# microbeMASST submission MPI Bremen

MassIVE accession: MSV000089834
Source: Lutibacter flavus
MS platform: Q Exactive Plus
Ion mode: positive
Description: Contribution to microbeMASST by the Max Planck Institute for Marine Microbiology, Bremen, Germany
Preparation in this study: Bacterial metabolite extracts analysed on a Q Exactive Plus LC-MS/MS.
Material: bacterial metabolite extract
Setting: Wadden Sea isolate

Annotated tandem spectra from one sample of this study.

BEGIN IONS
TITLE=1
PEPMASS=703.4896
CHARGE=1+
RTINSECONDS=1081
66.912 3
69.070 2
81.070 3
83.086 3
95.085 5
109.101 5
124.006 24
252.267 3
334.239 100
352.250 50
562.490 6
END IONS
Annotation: Not annotated.

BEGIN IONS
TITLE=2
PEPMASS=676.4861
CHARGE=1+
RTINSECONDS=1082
55.055 5 C4H7+
57.070 11 C4H9+
58.066 4
67.055 9 C5H7+
69.070 17 C5H9+
71.086 8 C5H11+
81.070 23 C6H9+
83.086 17 C6H11+
85.101 5 C6H13+
95.086 31 C7H11+
97.101 17 C7H13+
109.101 14 C8H13+
111.117 11 C8H15+
121.101 10 C9H13+
123.117 13 C9H15+
125.132 4
135.116 8 C10H15+
137.132 8 C10H17+
149.132 4 C11H17+
151.148 4
219.210 4 C16H27+
237.220 14 C16H29O+
280.262 4
299.257 4 C18H35O3+
311.257 4 C19H35O3+
521.418 12 C32H57O5+
535.470 100 C34H63O4+
676.490 4 C36H71NO8P+ precursor
END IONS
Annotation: PE 31:1, C36H70NO8P, [M+H]+; phosphatidylethanolamine by its class-specific fragments.

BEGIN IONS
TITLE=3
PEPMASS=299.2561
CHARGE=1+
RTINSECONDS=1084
55.055 6 C4H7+
57.034 19 C3H5O+
57.070 52 C4H9+
67.055 9 C5H7+
69.070 24 C5H9+
71.086 43 C5H11+
81.070 29 C6H9+
83.086 16 C6H11+
85.101 28 C6H13+
89.060 6
95.086 36 C7H11+
97.101 14 C7H13+
103.075 2
109.101 19 C8H13+
111.081 1
111.117 10 C8H15+
123.116 11 C9H15+
125.132 1
135.080 5 C9H11O+
137.132 6 C10H17+
151.148 2
169.155 1
196.863 1
243.230 17
268.262 3
287.773 1
299.257 100 C18H35O3+ precursor
END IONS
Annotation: The ion is C18H35O3+. Likely class: Glycerolipids. Confidence 1.00.

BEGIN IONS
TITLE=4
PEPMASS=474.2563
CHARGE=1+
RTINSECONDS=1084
83.086 2
120.966 60
145.997 4 C2H6NNaO3P+
164.008 46 C2H8NNaO4P+
195.002 4
311.257 100 C19H35O3+
333.239 8 C19H34NaO3+
431.215 35 C19H37NaO7P+
END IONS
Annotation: Ion C21H42NNaO7P+, likely [M+Na]+ of C21H42NO7P; structure open. Confidence 0.99.

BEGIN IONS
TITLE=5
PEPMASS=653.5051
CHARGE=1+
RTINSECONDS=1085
60.045 16 C2H6NO+
69.070 5 C5H9+
73.992 3
81.070 7 C6H9+
93.941 3
95.086 14 C7H11+
97.101 3
106.050 67 C3H8NO3+
109.101 6 C8H13+
121.101 4
123.116 5 C9H15+
145.060 81 C5H9N2O3+
149.132 4
163.070 5 C5H11N2O4+
171.102 3
249.220 52 C17H29O+
278.247 100 C18H32NO+
296.257 22 C18H34NO2+
306.240 26
324.252 14 C19H34NO3+
393.271 28
411.282 24
581.729 3
619.156 6
END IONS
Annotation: Ion C37H69N2O7+, likely [M+H]+ of C37H68N2O7; structure open. Likely class: Carboxylic acids and derivatives. Confidence 1.00.

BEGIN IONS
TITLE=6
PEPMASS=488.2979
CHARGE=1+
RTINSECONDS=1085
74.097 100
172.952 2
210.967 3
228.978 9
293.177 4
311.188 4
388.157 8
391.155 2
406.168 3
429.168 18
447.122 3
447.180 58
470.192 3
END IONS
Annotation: Unknown.

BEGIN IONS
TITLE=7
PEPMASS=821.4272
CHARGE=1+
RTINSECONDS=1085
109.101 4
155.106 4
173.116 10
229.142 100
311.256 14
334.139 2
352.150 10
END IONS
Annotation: No confident match or formula.

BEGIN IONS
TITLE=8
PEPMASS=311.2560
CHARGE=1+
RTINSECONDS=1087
55.055 15 C4H7+
57.034 30 C3H5O+
57.070 20 C4H9+
67.055 28 C5H7+
69.070 56 C5H9+
71.086 13 C5H11+
79.054 8 C6H7+
81.070 46 C6H9+
83.086 52 C6H11+
85.101 7 C6H13+
93.070 16 C7H9+
95.086 42 C7H11+
97.065 9 C6H9O+
97.101 38 C7H13+
107.085 17 C8H11+
109.101 18 C8H13+
111.080 8 C7H11O+
111.117 12 C8H15+
121.101 39 C9H13+
123.116 12 C9H15+
125.096 6 C8H13O+
135.116 33 C10H15+
137.132 9 C10H17+
149.132 15 C11H17+
163.147 6 C12H19+
219.210 8 C16H27+
237.220 6 C16H29O+
311.257 100 C19H35O3+ precursor
END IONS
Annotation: The ion is C19H35O3+. Likely class: Glycerolipids. Confidence 1.00. May be an in-source fragment of 4.

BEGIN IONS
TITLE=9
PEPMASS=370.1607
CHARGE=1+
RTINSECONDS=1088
67.055 5 C5H7+
109.101 23 C8H13+
119.085 2
137.095 2
155.106 17 C9H15O2+
173.117 23 C9H17O3+
180.137 3
198.148 2
229.143 100 C12H21O4+
352.150 2
END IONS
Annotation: The ion is C14H29NO8P+. Likely class: Glycerophospholipids. Confidence 0.99.

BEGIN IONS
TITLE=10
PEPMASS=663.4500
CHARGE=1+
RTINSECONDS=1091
383.139 3 C22H24O4P+
439.201 26 C26H32O4P+
495.264 100 C30H40O4P+
522.458 2
551.327 29 C34H48O4P+
607.384 3
END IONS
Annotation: Tris(2,4-di-tert-butylphenyl)phosphate, C42H63O4P, [M+H]+, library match (level 2). SMILES CC(C)(C)c1ccc(OP(=O)(Oc2ccc(C(C)(C)C)cc2C(C)(C)C)Oc2ccc(C(C)(C)C)cc2C(C)(C)C)c(C(C)(C)C)c1. Compound class: Organic acids and derivatives > Organic phosphoric acids and derivatives.

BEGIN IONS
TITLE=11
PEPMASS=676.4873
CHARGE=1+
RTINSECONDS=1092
57.070 11 C4H9+
58.066 6 C3H8N+
67.055 8 C5H7+
69.070 15 C5H9+
71.086 8 C5H11+
81.070 23 C6H9+
83.086 17 C6H11+
85.101 6 C6H13+
93.070 3
95.086 28 C7H11+
97.101 16 C7H13+
109.101 15 C8H13+
111.117 12 C8H15+
121.101 10 C9H13+
123.117 14 C9H15+
125.132 3
135.117 10 C10H15+
137.132 8 C10H17+
149.132 5 C11H17+
151.148 3
219.210 3
237.220 14 C16H29O+
280.262 6
299.258 3
311.256 5
521.418 13 C32H57O5+
535.470 100 C34H63O4+
676.488 4 C36H71NO8P+ precursor
END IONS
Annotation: phosphatidylethanolamine; PE 31:1; C36H70NO8P; [M+H]+. Only the total of carbons and double bonds is known.

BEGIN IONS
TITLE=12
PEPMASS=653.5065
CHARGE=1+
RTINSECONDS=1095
59.050 4
60.045 18 C2H6NO+
67.055 3
69.070 6 C5H9+
81.070 5 C6H9+
88.040 4 C3H6NO2+
95.086 14 C7H11+
106.050 62 C3H8NO3+
109.101 14 C8H13+
121.101 4 C9H13+
135.116 4 C10H15+
145.060 100 C5H9N2O3+
149.132 5 C11H17+
165.025 3
249.220 58 C17H29O+
278.246 98 C18H32NO+
282.242 4
285.897 3
296.257 25 C18H34NO2+
306.241 38 C19H32NO2+
312.253 5 C18H34NO3+
324.251 6
393.273 33 C22H37N2O4+
411.285 18 C22H39N2O5+
560.712 3
END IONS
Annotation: Ion C37H69N2O7+, likely [M+H]+ of C37H68N2O7; structure open. Likely class: Carboxylic acids and derivatives. Confidence 1.00.

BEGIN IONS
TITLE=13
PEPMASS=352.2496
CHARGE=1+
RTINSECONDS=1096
57.070 3
67.055 3
69.070 5 C5H9+
70.066 2
71.086 2
81.070 9 C6H9+
83.086 6 C6H11+
95.086 10 C7H11+
97.101 5 C7H13+
109.101 9 C8H13+
123.117 3
124.006 57 C2H6NO3S+
252.267 12 C17H34N+
334.240 100 C17H36NO3S+
352.250 5 C17H38NO4S+ precursor
END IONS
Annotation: Ion C17H38NO4S+, likely [M+H]+ of C17H37NO4S; structure open. Likely class: Organic sulfonic acids and derivatives. Confidence 0.99.
Candidates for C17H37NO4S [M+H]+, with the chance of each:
Capnine, CC(C)CCCCCCCCCCCC(O)C(N)CS(=O)(=O)O (30%)
CCCCCCCCCCCCCCC(O)C(N)CS(=O)(=O)O (in silico) (8%)
not listed (62%)

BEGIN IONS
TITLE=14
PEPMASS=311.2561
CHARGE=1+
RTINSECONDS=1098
55.055 17 C4H7+
57.034 29 C3H5O+
57.070 20 C4H9+
67.055 31 C5H7+
69.070 59 C5H9+
71.086 13 C5H11+
79.055 7 C6H7+
81.070 48 C6H9+
83.086 51 C6H11+
85.102 6 C6H13+
93.070 17 C7H9+
95.086 41 C7H11+
97.065 10 C6H9O+
97.101 39 C7H13+
107.085 16 C8H11+
109.101 18 C8H13+
111.080 8 C7H11O+
111.117 10 C8H15+
121.101 38 C9H13+
123.116 13 C9H15+
135.116 30 C10H15+
137.132 7 C10H17+
139.111 5 C9H15O+
149.132 15 C11H17+
163.147 6 C12H19+
219.210 8 C16H27+
237.220 5 C16H29O+
311.257 100 C19H35O3+ precursor
END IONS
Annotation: The ion is C19H35O3+. Likely class: Glycerolipids. Confidence 1.00.

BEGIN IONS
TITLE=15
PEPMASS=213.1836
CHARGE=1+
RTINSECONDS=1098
57.034 5 C3H5O+
57.070 17 C4H9+
69.070 9 C5H9+
71.050 9 C4H7O+
71.086 91 C5H11+
81.070 32 C6H9+
83.086 21 C6H11+
85.065 23 C5H9O+
88.076 10
93.070 5 C7H9+
95.085 46 C7H11+
97.101 19 C7H13+
99.080 100 C6H11O+
107.085 5 C8H11+
109.101 16 C8H13+
111.117 6 C8H15+
113.096 6 C7H13O+
117.090 5 C6H13O2+
121.101 10
123.116 6 C9H15+
135.116 9 C10H15+
139.111 4 C9H15O+
151.147 6 C11H19+
153.127 5 C10H17O+
177.163 32 C13H21+
195.138 8
195.174 25 C13H23O+
213.184 32 C13H25O2+ precursor
END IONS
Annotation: Ion C13H25O2+, likely [M+H]+ of C13H24O2; structure open. Confidence 0.96.
Candidates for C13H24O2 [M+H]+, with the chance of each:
tridecane-2,8-dione, CCCCCC(=O)CCCCCC(C)=O (49%)
not listed (51%)

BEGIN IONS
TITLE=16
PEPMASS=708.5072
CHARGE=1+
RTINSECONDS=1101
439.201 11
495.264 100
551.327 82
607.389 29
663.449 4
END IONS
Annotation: No annotation.

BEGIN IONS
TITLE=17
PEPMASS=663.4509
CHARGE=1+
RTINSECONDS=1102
57.071 2
383.139 2 C22H24O4P+
439.201 26 C26H32O4P+
495.264 100 C30H40O4P+
522.457 4
551.326 26 C34H48O4P+
607.388 3 C38H56O4P+
END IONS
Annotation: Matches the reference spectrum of Tris(2,4-di-tert-butylphenyl)phosphate. Formula C42H63O4P, ion [M+H]+, structure c1c(C(C)(C)C)ccc(OP(=O)(Oc2ccc(C(C)(C)C)cc2C(C)(C)C)Oc2ccc(C(C)(C)C)cc2C(C)(C)C)c1C(C)(C)C.

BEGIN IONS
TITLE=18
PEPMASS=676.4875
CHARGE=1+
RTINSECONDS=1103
55.055 3
57.071 11 C4H9+
58.066 6 C3H8N+
67.055 9 C5H7+
69.070 18 C5H9+
71.086 9 C5H11+
81.070 27 C6H9+
83.086 16 C6H11+
85.065 4
85.102 5 C6H13+
95.086 31 C7H11+
97.101 18 C7H13+
109.101 15 C8H13+
111.117 11 C8H15+
121.101 10 C9H13+
123.117 12 C9H15+
125.132 4
135.116 10 C10H15+
137.132 8 C10H17+
149.132 5 C11H17+
151.148 4
165.127 3
219.210 4 C16H27+
237.220 14 C16H29O+
280.263 6 C18H34NO+
311.257 4
521.418 20 C32H57O5+
535.470 100 C34H63O4+
END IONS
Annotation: PE 31:1, C36H70NO8P, [M+H]+; phosphatidylethanolamine by its class-specific fragments.

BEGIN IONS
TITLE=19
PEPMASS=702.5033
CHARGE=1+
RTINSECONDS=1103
55.055 6 C4H7+
67.055 13 C5H7+
69.070 17 C5H9+
81.070 24 C6H9+
83.086 20 C6H11+
95.086 37 C7H11+
97.101 19 C7H13+
109.101 17 C8H13+
111.117 5 C8H15+
121.101 18 C9H13+
123.117 13 C9H15+
135.117 12 C10H15+
137.132 5 C10H17+
149.132 7 C11H17+
184.072 25 C5H15NO4P+
219.210 5 C16H27+
237.221 14 C16H29O+
332.864 3
537.788 4
561.486 100 C36H65O4+
END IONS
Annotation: The ion is C38H73NO8P+. Likely class: Glycerophospholipids. Confidence 1.00.

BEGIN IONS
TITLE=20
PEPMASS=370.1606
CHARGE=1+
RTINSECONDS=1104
60.033 3
62.060 7 C2H8NO+
75.972 3
109.101 18 C8H13+
173.117 22 C9H17O3+
180.785 3
198.149 5 C11H20NO2+
229.143 100 C12H21O4+
309.109 8 C12H22O7P+
352.151 5 C14H27NO7P+
END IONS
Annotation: The ion is C14H29NO8P+. Likely class: Glycerophospholipids. Confidence 0.99.

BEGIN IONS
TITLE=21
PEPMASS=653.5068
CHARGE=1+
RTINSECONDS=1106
57.888 3
60.045 20 C2H6NO+
67.892 5
69.070 4 C5H9+
81.070 14 C6H9+
88.039 5 C3H6NO2+
95.085 16 C7H11+
97.101 3
99.055 3
106.050 64 C3H8NO3+
109.101 9 C8H13+
116.034 3
121.101 4
123.117 4 C9H15+
135.116 4
145.060 100 C5H9N2O3+
163.071 4 C5H11N2O4+
231.210 4
249.220 60 C17H29O+
278.247 92 C18H32NO+
296.257 31 C18H34NO2+
296.289 4
306.243 28 C19H32NO2+
324.252 14 C19H34NO3+
393.273 27 C22H37N2O4+
411.284 20 C22H39N2O5+
END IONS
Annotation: Ion C37H69N2O7+, likely [M+H]+ of C37H68N2O7; structure open. Likely class: Carboxylic acids and derivatives. Confidence 1.00.

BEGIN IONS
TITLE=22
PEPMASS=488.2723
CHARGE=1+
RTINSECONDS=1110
66.984 12
74.097 16 C4H12N+
83.021 3
91.054 3
120.966 68
164.008 47 C2H8NNaO4P+
325.272 100 C18H38NaO3+
347.254 5 C20H36NaO3+
445.232 35 C20H39NaO7P+
END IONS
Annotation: Ion C22H44NNaO7P+, likely [M+Na]+ of C22H44NO7P; structure open. Confidence 0.95.
